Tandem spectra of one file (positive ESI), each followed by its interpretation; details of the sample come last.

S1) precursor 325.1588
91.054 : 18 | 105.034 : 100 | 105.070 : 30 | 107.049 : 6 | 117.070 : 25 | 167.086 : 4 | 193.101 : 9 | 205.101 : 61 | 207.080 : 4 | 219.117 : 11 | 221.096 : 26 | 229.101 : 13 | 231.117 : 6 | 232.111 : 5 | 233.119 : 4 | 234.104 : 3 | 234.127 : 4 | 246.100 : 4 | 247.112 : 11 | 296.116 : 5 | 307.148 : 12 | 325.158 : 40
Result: Ion formula C24H21O+; adduct and structure open. RT = 825 s

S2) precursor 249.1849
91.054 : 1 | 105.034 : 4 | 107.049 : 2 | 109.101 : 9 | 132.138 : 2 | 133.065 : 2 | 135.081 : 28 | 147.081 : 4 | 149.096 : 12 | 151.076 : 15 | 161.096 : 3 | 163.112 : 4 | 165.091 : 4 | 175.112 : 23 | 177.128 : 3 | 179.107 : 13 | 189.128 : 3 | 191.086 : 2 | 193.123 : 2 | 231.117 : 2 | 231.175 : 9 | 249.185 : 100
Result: Ion C16H25O2+, likely [M+H]+ of C16H24O2; structure open. RT = 998 s

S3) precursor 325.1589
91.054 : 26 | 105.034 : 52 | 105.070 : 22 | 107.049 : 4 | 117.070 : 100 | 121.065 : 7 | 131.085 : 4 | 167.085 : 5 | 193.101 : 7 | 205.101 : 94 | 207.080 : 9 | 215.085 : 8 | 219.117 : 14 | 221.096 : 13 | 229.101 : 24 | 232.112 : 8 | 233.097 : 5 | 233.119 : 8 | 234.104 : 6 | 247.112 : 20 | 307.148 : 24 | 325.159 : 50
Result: Ion formula C24H21O+; adduct and structure open. RT = 887 s

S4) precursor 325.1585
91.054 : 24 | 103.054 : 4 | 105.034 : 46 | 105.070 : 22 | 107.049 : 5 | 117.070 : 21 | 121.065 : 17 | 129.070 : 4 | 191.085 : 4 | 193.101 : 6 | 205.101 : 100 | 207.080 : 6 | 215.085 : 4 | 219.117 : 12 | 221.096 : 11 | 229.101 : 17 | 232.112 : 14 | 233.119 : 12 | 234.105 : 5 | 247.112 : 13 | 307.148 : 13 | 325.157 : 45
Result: Ion formula C24H21O+; adduct and structure open. RT = 954 s

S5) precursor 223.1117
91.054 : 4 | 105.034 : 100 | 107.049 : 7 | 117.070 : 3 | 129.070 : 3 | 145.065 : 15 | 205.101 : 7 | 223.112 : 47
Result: Ion C16H15O+, likely [M+H]+ of C16H14O; structure open. RT = 1027 s

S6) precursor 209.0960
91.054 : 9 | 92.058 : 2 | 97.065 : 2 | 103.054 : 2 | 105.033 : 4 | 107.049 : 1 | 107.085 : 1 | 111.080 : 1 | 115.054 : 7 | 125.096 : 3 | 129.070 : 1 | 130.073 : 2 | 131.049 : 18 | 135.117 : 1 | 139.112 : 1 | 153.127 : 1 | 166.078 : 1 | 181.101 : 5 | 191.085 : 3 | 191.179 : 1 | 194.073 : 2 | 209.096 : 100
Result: Ion formula C15H13O+; adduct and structure open. RT = 944 s

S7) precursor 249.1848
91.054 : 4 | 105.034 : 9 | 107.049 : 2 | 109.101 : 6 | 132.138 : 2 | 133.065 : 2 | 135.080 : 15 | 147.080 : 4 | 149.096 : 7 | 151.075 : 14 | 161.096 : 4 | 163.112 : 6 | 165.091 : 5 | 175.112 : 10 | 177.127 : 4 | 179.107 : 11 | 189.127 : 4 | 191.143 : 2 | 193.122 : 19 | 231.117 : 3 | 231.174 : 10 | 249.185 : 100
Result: Ion C16H25O2+, likely [M+H]+ of C16H24O2; structure open. RT = 937 s

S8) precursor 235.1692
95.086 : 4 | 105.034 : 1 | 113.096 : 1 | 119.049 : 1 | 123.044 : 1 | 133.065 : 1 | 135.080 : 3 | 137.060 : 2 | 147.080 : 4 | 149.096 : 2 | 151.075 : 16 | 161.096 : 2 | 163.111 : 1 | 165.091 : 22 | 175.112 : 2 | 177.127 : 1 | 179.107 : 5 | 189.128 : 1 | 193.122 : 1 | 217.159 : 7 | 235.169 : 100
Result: Ion C15H23O2+, likely [M+H]+ of C15H22O2; structure open. RT = 1003 s

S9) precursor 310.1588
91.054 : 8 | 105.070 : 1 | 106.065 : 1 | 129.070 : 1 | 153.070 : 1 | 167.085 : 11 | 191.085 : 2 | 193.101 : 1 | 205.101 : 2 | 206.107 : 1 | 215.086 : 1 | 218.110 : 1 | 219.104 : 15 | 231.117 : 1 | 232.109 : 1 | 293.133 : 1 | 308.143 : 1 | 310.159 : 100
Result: Ion C23H20N+, likely [M+H]+ of C23H19N; structure open. RT = 1020 s

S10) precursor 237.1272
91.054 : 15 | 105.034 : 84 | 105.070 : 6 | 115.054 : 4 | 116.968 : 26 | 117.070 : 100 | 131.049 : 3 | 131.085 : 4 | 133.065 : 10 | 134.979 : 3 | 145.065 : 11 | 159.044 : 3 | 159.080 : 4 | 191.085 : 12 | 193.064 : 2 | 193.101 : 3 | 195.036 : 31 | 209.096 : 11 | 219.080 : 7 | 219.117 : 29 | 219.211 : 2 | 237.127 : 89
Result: Ion formula C17H17O+; adduct and structure open. RT = 786 s

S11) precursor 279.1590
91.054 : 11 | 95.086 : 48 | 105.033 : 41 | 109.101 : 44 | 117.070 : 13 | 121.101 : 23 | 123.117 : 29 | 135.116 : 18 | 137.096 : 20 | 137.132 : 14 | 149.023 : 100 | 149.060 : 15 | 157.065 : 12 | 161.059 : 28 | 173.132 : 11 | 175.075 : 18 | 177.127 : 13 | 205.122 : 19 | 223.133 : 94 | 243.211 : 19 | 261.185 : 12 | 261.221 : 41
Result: Ion C16H23O4+, likely [M+H]+ of C16H22O4; structure open. RT = 819 s.
Candidates for C16H22O4 [M+H]+, with the chance of each: Dibutyl phthalate, CCCCOC(=O)c1ccccc1C(=O)OCCCC: 14%; something else: 86%

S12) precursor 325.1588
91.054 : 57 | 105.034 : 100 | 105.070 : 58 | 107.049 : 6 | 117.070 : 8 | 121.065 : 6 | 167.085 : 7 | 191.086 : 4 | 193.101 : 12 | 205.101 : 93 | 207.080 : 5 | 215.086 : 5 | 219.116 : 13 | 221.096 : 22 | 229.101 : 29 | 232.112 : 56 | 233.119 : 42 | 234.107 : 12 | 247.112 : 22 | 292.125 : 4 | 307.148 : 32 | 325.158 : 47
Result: Ion formula C24H21O+; adduct and structure open. RT = 1014 s

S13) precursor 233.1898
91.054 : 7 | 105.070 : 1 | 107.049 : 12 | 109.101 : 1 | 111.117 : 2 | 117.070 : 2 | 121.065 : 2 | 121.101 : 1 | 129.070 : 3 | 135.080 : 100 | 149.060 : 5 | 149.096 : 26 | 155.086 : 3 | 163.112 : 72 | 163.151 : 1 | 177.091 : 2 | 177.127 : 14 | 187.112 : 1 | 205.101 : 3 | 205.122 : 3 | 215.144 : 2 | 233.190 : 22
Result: Ion formula C16H25O+; adduct and structure open. RT = 975 s.
Candidates for C16H24O [M+H]+, with the chance of each: 6-ethoxy-1,1,4,4-tetramethyl-2,3-dihydronaphthalene, CCOc1ccc2c(c1)C(C)(C)CCC2(C)C: 6%; 3-ethyl-5,5,8,8-tetramethyl-6,7-dihydronaphthalen-2-ol, CCc1cc2c(cc1O)C(C)(C)CCC2(C)C: 5%; something else: 89%

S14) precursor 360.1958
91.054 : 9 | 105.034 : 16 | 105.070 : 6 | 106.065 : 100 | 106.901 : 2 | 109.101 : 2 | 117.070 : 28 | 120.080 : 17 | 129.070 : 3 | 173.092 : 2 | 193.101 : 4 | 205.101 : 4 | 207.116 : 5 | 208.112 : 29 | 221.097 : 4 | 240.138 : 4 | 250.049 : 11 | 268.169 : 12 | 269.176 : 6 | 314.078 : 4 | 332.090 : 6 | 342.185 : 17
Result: Ion C24H26NO2+, likely [M+H]+ of C24H25NO2; structure open. RT = 891 s

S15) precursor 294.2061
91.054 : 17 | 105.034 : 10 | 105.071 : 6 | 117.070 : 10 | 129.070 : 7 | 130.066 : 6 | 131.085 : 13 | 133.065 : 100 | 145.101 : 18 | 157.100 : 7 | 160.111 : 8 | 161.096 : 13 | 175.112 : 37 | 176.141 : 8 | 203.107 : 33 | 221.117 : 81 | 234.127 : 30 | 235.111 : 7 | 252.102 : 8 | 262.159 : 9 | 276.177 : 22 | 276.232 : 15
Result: Ion formula C17H28NO3+; adduct and structure open. RT = 768 s

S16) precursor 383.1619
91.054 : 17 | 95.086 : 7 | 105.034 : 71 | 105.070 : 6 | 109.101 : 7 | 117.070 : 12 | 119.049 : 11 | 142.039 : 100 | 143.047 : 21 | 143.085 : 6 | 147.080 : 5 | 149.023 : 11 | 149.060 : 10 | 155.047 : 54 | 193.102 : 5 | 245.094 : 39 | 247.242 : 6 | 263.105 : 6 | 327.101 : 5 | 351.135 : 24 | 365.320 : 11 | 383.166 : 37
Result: Ion C24H24NaO3+, likely [M+Na]+ of C24H24O3; structure open. RT = 815 s

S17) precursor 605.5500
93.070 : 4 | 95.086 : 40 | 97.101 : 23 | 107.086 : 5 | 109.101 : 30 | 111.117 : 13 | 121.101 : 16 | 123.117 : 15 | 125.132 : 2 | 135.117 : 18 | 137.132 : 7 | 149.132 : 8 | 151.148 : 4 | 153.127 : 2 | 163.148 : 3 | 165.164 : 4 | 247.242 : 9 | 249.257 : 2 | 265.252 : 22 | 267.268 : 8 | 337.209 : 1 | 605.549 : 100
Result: Ion C39H73O4+, likely [M+H-H2O]+ of C39H74O5; structure open. RT = 922 s

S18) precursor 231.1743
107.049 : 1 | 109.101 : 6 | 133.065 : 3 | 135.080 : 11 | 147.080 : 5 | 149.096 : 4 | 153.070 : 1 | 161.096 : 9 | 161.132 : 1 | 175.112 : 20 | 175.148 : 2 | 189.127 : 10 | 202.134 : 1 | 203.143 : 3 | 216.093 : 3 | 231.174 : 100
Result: Ion formula C16H23O+; adduct and structure open. RT = 890 s

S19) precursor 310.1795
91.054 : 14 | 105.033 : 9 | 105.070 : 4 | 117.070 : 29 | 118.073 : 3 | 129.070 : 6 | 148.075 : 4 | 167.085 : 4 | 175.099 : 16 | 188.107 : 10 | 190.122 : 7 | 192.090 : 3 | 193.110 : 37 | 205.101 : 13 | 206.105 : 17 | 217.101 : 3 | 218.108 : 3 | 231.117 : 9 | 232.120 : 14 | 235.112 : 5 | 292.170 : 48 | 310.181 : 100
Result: Ion formula C20H24NO2+; adduct and structure open. RT = 823 s

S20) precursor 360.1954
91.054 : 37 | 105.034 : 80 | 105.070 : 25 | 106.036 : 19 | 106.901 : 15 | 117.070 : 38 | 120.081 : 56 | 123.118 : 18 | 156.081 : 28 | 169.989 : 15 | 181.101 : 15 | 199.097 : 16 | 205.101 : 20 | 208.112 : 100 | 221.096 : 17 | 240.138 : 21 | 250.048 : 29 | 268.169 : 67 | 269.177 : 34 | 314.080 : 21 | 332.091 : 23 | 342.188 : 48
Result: Ion C24H26NO2+, likely [M+H]+ of C24H25NO2; structure open. RT = 954 s

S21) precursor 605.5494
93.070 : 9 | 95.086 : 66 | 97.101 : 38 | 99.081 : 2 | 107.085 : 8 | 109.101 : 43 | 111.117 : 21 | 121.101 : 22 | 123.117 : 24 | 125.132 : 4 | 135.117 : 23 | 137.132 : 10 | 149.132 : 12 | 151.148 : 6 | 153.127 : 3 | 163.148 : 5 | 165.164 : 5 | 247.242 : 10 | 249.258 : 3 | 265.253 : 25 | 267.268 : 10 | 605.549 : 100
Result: Ion C39H73O4+, likely [M+H-H2O]+ of C39H74O5; structure open. RT = 983 s

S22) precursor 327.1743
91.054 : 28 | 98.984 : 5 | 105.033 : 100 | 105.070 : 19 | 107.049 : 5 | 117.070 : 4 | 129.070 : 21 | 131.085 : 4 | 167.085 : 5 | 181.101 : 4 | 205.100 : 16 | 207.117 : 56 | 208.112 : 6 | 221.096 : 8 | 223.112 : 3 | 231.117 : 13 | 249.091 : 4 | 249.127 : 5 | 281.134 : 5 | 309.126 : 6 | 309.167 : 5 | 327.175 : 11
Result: Ion formula C24H23O+; adduct and structure open. RT = 796 s

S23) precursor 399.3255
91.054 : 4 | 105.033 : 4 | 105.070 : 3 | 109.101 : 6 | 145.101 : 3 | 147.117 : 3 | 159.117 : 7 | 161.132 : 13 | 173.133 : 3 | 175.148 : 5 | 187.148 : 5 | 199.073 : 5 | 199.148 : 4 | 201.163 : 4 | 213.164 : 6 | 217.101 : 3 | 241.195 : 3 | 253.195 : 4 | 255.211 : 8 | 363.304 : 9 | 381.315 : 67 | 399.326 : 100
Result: Ion formula C27H43O2+; adduct and structure open. RT = 912 s.
Candidates, with the chance of each: CC(C=O)=CCCC(C)C1CCC2C3CC=C4CC(O)CCC4(C)C3CCC12C as [M+H]+: 5%; 24-keto-25dehydrocholesterol, C=C(C)C(=O)CCC(C)C1CCC2C3CC=C4CC(O)CCC4(C)C3CCC12C as [M+H]+: 3%; Secalciferol, C=C1CCC(O)CC1=CC=C1CCCC2(C)C1CCC2C(C)CCC(O)C(C)(C)O as [M+H-H2O]+: 3%; CC(C)=CCCC(C)=C1CCC2C3CC(O)C4CC(O)CCC4(C)C3=CCC12C as [M+H]+: 3%; something else: 86%

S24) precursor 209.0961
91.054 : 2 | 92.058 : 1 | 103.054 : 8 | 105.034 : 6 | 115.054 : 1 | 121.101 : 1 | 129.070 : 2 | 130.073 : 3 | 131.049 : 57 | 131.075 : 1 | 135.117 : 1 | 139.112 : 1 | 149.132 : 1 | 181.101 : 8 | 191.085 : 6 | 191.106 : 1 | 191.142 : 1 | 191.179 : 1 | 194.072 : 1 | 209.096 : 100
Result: Ion C15H13O+, likely [M+H]+ of C15H12O; structure open. RT = 876 s.
Candidates for C15H12O [M+H]+, with the chance of each: Chalcone, O=C(C=Cc1ccccc1)c1ccccc1: 49%; something else: 51%

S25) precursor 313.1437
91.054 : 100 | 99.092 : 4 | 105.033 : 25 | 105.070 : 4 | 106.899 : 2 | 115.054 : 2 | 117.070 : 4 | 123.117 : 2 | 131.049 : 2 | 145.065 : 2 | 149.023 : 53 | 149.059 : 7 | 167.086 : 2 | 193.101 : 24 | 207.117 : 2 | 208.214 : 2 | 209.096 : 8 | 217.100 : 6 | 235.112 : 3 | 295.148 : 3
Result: Ion C19H21O4+, likely [M+H]+ of C19H20O4; structure open. RT = 862 s

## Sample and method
Source: Homo sapiens
Acquired on: LTQ Orbitrap Velos
Run details: time: 12 h; method: lipidomics, positive mode, LC-MS/MS, LTQ Orbitrap Velos; extract: MPLEx chloroform/methanol, lipid phase; treatment: icMERS-CoV infection; material: primary human airway epithelial cells
Study: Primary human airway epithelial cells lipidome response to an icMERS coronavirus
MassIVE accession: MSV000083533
